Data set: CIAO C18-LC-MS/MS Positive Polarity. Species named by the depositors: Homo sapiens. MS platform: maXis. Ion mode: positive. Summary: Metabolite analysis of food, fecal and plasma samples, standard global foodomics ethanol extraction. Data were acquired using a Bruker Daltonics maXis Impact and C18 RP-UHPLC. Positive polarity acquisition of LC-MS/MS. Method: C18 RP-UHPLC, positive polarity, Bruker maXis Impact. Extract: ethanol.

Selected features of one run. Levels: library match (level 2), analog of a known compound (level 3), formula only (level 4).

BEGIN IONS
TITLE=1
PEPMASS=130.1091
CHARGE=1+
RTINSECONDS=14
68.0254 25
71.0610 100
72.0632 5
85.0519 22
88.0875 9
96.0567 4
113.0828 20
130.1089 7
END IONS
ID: Likely formula C4H11N5 ([M+H]+, ion C4H12N5+).
Assigned peaks: m/z 130.1089 C4H12N5+ (precursor); m/z 113.0828 C4H9N4+ (NH3 lost); m/z 88.0875 C3H10N3+ (CH2N2 lost); m/z 71.0610 C3H7N2+ (CH5N3 lost)

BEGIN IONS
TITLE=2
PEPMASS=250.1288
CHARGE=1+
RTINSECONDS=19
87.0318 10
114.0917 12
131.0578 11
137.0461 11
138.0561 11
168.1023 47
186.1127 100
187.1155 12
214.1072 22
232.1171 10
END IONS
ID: Likely formula C10H19NO6 ([M+H]+, ion C10H20NO6+).
Assigned peaks: m/z 214.1072 C10H16NO4+ (2 H2O lost); m/z 186.1127 C9H16NO3+ (CH2O2 + H2O lost); m/z 168.1023 C9H14NO2+ (CH6O4 lost); m/z 138.0561 C7H8NO2+; m/z 114.0917 C6H12NO+
Ranked candidates for C10H19NO6 [M+H]+: CC(C)C(NCC(=O)C(O)C(O)CO)C(=O)O 0.30; O=C(O)CCCCNCC1(O)OCC(O)C1O 0.08; other 0.62

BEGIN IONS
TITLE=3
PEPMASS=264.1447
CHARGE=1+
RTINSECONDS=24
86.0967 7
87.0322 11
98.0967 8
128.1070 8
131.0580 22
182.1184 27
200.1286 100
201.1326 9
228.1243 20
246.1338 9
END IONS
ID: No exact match. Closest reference: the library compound, CC(C)(C)C(N)C(=O)OCC(=O)C(O)C(O)C(O)CO ([M+H]+ 294.1547), shifted by -30.0106 (-CH2O). Likely C11H21NO6, observed as [M+H]+. Treat the relationship as a lead only.
Assigned peaks: m/z 246.1338 C11H20NO5+ (H2O lost); m/z 228.1243 C11H18NO4+ (2 H2O lost); m/z 200.1286 C10H18NO3+ (CH2O2 + H2O lost); m/z 182.1184 C10H16NO2+ (CH6O4 lost); m/z 128.1070 C7H14NO+; m/z 98.0967 C6H12N+; m/z 86.0967 C5H12N+

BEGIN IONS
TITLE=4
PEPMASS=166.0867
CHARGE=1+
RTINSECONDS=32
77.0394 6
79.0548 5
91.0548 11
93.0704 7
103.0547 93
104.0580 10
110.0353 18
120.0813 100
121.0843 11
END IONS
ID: Level 2: Phenylalanine | C9H11NO2 | [M+H]+ | c1(CC(N)C(=O)O)ccccc1.
Assigned peaks: m/z 120.0813 C8H10N+ phenylalanine immonium; m/z 103.0547 C8H7+ (CH5NO2 lost); m/z 93.0704 C7H9+ (piece *Cc1ccccc1); m/z 91.0548 C7H7+ benzyl/tropylium; m/z 79.0548 C6H7+ (piece *c1ccccc1)

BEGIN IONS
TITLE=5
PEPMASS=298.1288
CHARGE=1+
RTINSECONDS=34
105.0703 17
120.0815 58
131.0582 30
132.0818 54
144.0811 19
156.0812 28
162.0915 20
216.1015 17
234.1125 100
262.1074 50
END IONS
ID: Likely formula C14H19NO6 ([M+H]+, ion C14H20NO6+).
Assigned peaks: m/z 262.1074 C14H16NO4+ (2 H2O lost); m/z 234.1125 C13H16NO3+ (CH2O2 + H2O lost); m/z 216.1015 C13H14NO2+ (CH6O4 lost); m/z 162.0915 C10H12NO+; m/z 156.0812 C11H10N+; m/z 144.0811 C10H10N+; m/z 132.0818 C9H10N+; m/z 120.0815 C8H10N+; m/z 105.0703 C8H9+
Ranked candidates for C14H19NO6 [M+H]+: O=C(O)C(Cc1ccccc1)NCC1(O)OCC(O)C1O 0.28; O=CC(NC(Cc1ccccc1)C(=O)O)C(O)C(O)CO (in silico) 0.05; O=C(O)C(Cc1ccccc1)N=CC(O)C(O)C(O)CO (in silico) 0.03; other 0.64

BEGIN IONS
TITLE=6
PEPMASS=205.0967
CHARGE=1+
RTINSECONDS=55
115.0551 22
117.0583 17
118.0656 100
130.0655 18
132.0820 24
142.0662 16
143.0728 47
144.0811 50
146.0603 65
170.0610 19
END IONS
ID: C11H12N2O2, seen as [M+H]+. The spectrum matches Tryptophan, C(c1c[nH]c2ccccc12)C(N)C(=O)O (MSI level 2).
Assigned peaks: m/z 170.0610 C11H8NO+ (H2O + NH3 lost); m/z 146.0603 C9H8NO+ (C2H5NO lost); m/z 144.0811 C10H10N+ (CH3NO2 lost); m/z 143.0728 C10H9N+•; m/z 142.0662 C10H8N+ (CH5NO2 lost); m/z 132.0820 C9H10N+ (piece *Cc1c[nH]c2ccccc12); m/z 130.0655 C9H8N+ indolylmethyl (quinolinium); m/z 118.0656 C8H8N+ (piece *c1c[nH]c2ccccc12); m/z 117.0583 C8H7N+•; m/z 115.0551 C9H7+ (C2H6N2O2 lost)

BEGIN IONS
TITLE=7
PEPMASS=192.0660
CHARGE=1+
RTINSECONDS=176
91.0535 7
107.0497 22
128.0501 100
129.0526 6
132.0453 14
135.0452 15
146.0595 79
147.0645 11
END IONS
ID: (2-oxo-2,3-dihydro-1H-indol-3-yl)acetic acid, C10H9NO3, [M+H]+, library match (level 2). SMILES O=C(O)CC1C(O)=Nc2ccccc21.
Assigned peaks: m/z 132.0453 C8H6NO+ (piece *C1C(O)=Nc2ccccc21); m/z 128.0501 C9H6N+ (CH2O2 + H2O lost)

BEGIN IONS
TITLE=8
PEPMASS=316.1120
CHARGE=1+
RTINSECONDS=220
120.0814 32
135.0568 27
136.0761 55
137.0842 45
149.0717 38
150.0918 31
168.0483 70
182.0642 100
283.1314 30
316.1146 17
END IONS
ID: Likely formula C16H17N3O2S ([M+H]+, ion C16H18N3O2S+).
Assigned peaks: m/z 316.1146 C16H18N3O2S+ (precursor); m/z 283.1314 C16H17N3O2+•; m/z 182.0642 C9H12NOS+; m/z 168.0483 C8H10NOS+; m/z 150.0918 C9H12NO+; m/z 149.0717 C8H9N2O+; m/z 137.0842 C8H11NO+•; m/z 136.0761 C8H10NO+; m/z 120.0814 C8H10N+
Ranked candidates for C16H17N3O2S [M+H]+: 5-O-Desmethyl Omeprazole Sulfide, COc1c(C)cnc(CSc2nc3ccc(O)cc3[nH]2)c1C 0.48; Omeprazole 4-desmethylthioether, COc1ccc2nc(SCc3[nH]cc(C)c(=O)c3C)[nH]c2c1 0.08; other 0.44

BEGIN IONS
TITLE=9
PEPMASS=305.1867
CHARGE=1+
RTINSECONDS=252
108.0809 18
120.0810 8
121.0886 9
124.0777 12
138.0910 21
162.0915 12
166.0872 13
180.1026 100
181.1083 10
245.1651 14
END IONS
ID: Ion formula C17H25N2O3+; adduct and structure open.
Assigned peaks: m/z 245.1651 C15H21N2O+ (C2H4O2 lost); m/z 180.1026 C10H14NO2+; m/z 166.0872 C9H12NO2+; m/z 162.0915 C10H12NO+; m/z 138.0910 C8H12NO+; m/z 120.0810 C8H10N+; m/z 108.0809 C7H10N+

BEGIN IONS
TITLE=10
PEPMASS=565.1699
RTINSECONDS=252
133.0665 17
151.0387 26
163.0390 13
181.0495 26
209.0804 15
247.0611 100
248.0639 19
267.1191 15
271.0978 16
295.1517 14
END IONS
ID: No confident match or formula.

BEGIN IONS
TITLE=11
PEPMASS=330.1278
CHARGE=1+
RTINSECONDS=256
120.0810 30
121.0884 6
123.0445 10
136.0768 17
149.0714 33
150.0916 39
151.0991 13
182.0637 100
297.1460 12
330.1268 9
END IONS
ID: Level 3: C17H19N3O2S | [M+H]+ | Ufiprazole or isomer | COc1ccc2[nH]c(SCc3ncc(C)c(OC)c3C)nc2c1.
Assigned peaks: m/z 330.1268 C17H20N3O2S+ (precursor); m/z 182.0637 C9H12NOS+; m/z 151.0991 C9H13NO+•; m/z 150.0916 C9H12NO+; m/z 149.0714 C8H9N2O+; m/z 136.0768 C8H10NO+; m/z 120.0810 C8H10N+

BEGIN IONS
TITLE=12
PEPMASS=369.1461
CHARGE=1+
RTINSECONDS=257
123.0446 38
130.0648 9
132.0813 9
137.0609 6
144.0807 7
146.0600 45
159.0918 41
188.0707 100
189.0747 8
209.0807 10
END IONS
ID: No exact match. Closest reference: a known compound, O=C(CCc1ccccc1)NC(Cc1c[nH]c2ccccc12)C(=O)O ([M+H]+ 337.1547), shifted by +31.9898 (+O2). That gives C20H20N2O5 ([M+H]+). Treat the relationship as a lead only.
Assigned peaks: m/z 188.0707 C11H10NO2+; m/z 159.0918 C10H11N2+; m/z 146.0600 C9H8NO+; m/z 144.0807 C10H10N+; m/z 132.0813 C9H10N+; m/z 130.0648 C9H8N+

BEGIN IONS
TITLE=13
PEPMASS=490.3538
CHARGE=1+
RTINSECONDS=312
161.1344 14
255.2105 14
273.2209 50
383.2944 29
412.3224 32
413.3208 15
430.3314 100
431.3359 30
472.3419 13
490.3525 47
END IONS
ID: Likely formula C29H47NO5 ([M+H]+, ion C29H48NO5+).
Assigned peaks: m/z 490.3525 C29H48NO5+ (precursor); m/z 472.3419 C29H46NO4+ (H2O lost); m/z 430.3314 C27H44NO3+ (C2H4O2 lost); m/z 412.3224 C27H42NO2+ (C2H6O3 lost); m/z 383.2944 C26H39O2+; m/z 273.2209 C19H29O+; m/z 255.2105 C19H27+
Ranked candidates for C29H47NO5 [M+H]+: CC(=O)OC1CC(CO)CNC12OC1CC3C4CCC5CC(O)CCC5(C)C4CCC3(C)C1C2C (in silico) 0.15; CC(=O)OC1CCC2(C)C(CCC3C2CCC2(C)C3CC3OC4(NCC(CO)CC4O)C(C)C32)C1 (in silico) 0.03; other 0.82

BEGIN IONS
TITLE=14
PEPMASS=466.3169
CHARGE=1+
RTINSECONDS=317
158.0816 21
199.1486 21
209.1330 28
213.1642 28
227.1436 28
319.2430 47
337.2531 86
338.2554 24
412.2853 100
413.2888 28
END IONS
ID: Putatively glycocholic acid (C26H43NO6, [M+H]+): CC(CCC(=O)NCC(=O)O)C1CCC2C3C(O)CC4CC(O)CCC4(C)C3CC(O)C12C.
Assigned peaks: m/z 412.2853 C26H38NO3+ (3 H2O lost); m/z 337.2531 C24H33O+; m/z 319.2430 C24H31+; m/z 227.1436 C16H19O+; m/z 213.1642 C16H21+; m/z 209.1330 C16H17+; m/z 199.1486 C15H19+; m/z 158.0816 C7H12NO3+ (piece *C(C)CCC(=O)NCC(=O)O)

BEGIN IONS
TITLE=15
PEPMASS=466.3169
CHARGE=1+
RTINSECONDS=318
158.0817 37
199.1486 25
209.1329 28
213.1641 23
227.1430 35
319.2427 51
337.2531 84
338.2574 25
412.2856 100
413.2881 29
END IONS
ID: [M+H]+, C26H43NO6, N(CC(=O)O)C(=O)CCC(C)C1CCC2C3C(O)CC4CC(O)CCC4(C)C3CC(O)C12C, glycocholic acid [level 2].
Assigned peaks: m/z 412.2856 C26H38NO3+ (3 H2O lost); m/z 337.2531 C24H33O+; m/z 319.2427 C24H31+; m/z 227.1430 C16H19O+; m/z 213.1641 C16H21+; m/z 209.1329 C16H17+; m/z 199.1486 C15H19+; m/z 158.0817 C7H12NO3+ (piece *C(C)CCC(=O)NCC(=O)O)

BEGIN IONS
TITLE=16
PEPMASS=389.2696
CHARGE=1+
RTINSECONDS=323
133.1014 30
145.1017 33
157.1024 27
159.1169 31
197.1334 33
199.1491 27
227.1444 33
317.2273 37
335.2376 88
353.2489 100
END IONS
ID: Ion formula C24H37O4+; adduct and structure open.
Assigned peaks: m/z 353.2489 C24H33O2+ (2 H2O lost); m/z 335.2376 C24H31O+ (3 H2O lost); m/z 317.2273 C24H29+ (H8O4 lost); m/z 227.1444 C16H19O+; m/z 199.1491 C15H19+; m/z 197.1334 C15H17+; m/z 159.1169 C12H15+; m/z 157.1024 C12H13+; m/z 145.1017 C11H13+; m/z 133.1014 C10H13+

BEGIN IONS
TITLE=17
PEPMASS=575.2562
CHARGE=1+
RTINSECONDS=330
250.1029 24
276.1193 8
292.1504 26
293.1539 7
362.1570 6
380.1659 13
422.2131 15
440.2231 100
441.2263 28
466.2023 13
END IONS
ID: Level 3: C33H35FN2O6 | [M+H]+ | para-Hydroxyatorvastatin or isomer | CC(C)c1c(C(=O)Nc2ccc(O)cc2)c(-c2ccccc2)c(-c2ccc(F)cc2)n1CCC(O)CC(O)CC(=O)O Could also be ortho-Hydroxyatorvastatin (CC(C)c1c(C(=O)Nc2ccccc2O)c(-c2ccccc2)c(-c2ccc(F)cc2)n1CCC(O)CC(O)CC(=O)O).
Assigned peaks: m/z 292.1504 C20H19FN+; m/z 276.1193 C19H15FN+; m/z 250.1029 C17H13FN+

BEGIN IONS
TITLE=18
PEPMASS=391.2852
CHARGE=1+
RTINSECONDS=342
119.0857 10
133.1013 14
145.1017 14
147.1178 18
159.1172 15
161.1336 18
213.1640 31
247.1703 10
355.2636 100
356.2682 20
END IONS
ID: Level 2: cholic acid | C24H40O5 | [M+H-H2O]+ | CC(CCC(=O)O)C1CCC2C3C(O)CC4CC(O)CCC4(C)C3CC(O)C12C.
Assigned peaks: m/z 355.2636 C24H35O2+ (2 H2O lost); m/z 247.1703 C16H23O2+; m/z 213.1640 C16H21+; m/z 161.1336 C12H17+; m/z 159.1172 C12H15+; m/z 147.1178 C11H15+; m/z 145.1017 C11H13+; m/z 133.1013 C10H13+; m/z 119.0857 C9H11+

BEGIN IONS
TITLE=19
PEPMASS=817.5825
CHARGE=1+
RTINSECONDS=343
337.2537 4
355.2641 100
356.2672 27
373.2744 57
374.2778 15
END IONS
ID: Ion formula C48H81O10+; adduct and structure open. Class: Steroids and steroid derivatives.
Assigned peaks: m/z 373.2744 C24H37O3+; m/z 355.2641 C24H35O2+; m/z 337.2537 C24H33O+

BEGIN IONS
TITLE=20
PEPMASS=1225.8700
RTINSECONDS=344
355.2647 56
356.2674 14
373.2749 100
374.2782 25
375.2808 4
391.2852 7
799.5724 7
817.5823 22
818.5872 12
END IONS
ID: Not annotated.
